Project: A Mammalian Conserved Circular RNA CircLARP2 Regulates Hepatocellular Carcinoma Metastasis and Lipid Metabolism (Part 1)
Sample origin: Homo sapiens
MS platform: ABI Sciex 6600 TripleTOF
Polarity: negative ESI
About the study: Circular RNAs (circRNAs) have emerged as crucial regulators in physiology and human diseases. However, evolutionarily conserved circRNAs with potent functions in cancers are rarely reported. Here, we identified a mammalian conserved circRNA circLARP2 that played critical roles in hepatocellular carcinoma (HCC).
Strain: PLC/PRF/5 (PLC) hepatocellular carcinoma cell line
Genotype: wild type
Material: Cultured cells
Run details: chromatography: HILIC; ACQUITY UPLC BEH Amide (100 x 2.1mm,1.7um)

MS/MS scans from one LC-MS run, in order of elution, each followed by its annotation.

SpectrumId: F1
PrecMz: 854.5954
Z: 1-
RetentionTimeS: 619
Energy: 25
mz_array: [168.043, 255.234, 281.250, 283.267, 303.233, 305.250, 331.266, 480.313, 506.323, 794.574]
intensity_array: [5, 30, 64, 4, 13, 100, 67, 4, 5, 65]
PC 38:4, C46H84NO8P, [M+HCOO]-; phosphatidylcholine by its class-specific fragments. Only the total of carbons and double bonds is known.
Annotated peaks: 794.574 = C45H81NO8P- (loss of C2H4O2) | 331.266 = C22H35O2- | 305.250 = C20H33O2- | 303.233 = C20H31O2- | 281.250 = C18H33O2- | 255.234 = C16H31O2- | 168.043 = C4H11NO4P-

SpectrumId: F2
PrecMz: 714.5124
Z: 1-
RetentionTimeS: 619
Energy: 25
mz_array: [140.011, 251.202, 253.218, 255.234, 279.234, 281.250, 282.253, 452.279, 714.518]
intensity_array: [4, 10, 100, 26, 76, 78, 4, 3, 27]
[M-H]- of PE 16:1_18:1, C39H74NO8P (rule-based lipid annotation).
Annotated peaks: 714.518 = C39H73NO8P- precursor | 281.250 = C18H33O2- | 279.234 = C18H31O2- | 255.234 = C16H31O2- | 253.218 = C16H29O2- | 251.202 = C16H27O2- | 140.011 = C2H7NO4P-

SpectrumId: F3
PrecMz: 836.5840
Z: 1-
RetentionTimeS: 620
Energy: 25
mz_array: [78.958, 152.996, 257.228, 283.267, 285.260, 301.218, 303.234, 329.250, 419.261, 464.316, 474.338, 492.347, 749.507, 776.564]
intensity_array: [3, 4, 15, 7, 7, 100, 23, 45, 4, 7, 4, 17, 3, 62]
[M+HCOO]- of PC O-38:6, C46H82NO7P.
Annotated peaks: 776.564 = C45H79NO7P- (loss of C2H4O2) | 492.347 = C25H51NO6P- | 474.338 = C25H49NO5P- | 464.316 = C23H47NO6P- | 419.261 = C28H35O3- | 329.250 = C22H33O2- | 303.234 = C20H31O2- | 301.218 = C20H29O2- | 285.260 = C21H33- | 257.228 = C19H29-

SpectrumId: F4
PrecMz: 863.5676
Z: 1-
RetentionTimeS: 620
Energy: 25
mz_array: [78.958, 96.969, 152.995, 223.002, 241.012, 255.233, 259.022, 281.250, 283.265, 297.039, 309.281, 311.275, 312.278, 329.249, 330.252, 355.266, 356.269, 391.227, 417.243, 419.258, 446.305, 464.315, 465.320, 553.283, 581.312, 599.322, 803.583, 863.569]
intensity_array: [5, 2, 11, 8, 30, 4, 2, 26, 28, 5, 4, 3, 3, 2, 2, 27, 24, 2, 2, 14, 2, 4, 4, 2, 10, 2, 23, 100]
Head-group and chain ions give phosphatidylinositol: PI 18:0_18:1, C45H85O13P, [M-H]-.
Annotated peaks: 863.569 = C45H84O13P- precursor | 599.322 = C27H52O12P- | 581.312 = C27H50O11P- | 464.315 = C27H44O6-• | 419.258 = C21H40O6P- | 417.243 = C21H38O6P- | 391.227 = C19H36O6P- | 355.266 = C24H35O2- | 329.249 = C22H33O2- | 311.275 = C23H35- | 309.281 = C20H37O2- | 297.039 = C9H14O9P- | 283.265 = C18H35O2- | 281.250 = C18H33O2- | 255.233 = C16H31O2- | 241.012 = C6H10O8P- | 223.002 = C6H8O7P- | 152.995 = C3H6O5P- | 96.969 = H2O4P-

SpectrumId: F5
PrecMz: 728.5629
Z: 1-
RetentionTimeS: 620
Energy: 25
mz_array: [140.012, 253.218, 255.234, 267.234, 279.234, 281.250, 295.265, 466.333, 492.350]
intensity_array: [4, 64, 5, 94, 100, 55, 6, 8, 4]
C41H79NO7P-; most likely C41H80NO7P as [M-H]-. No structure assigned. Class: Glycerophospholipids.
Annotated peaks: 466.333 = C23H49NO6P- | 295.265 = C19H35O2- | 281.250 = C18H33O2- | 279.234 = C18H31O2- | 267.234 = C17H31O2- | 255.234 = C16H31O2- | 253.218 = C16H29O2-
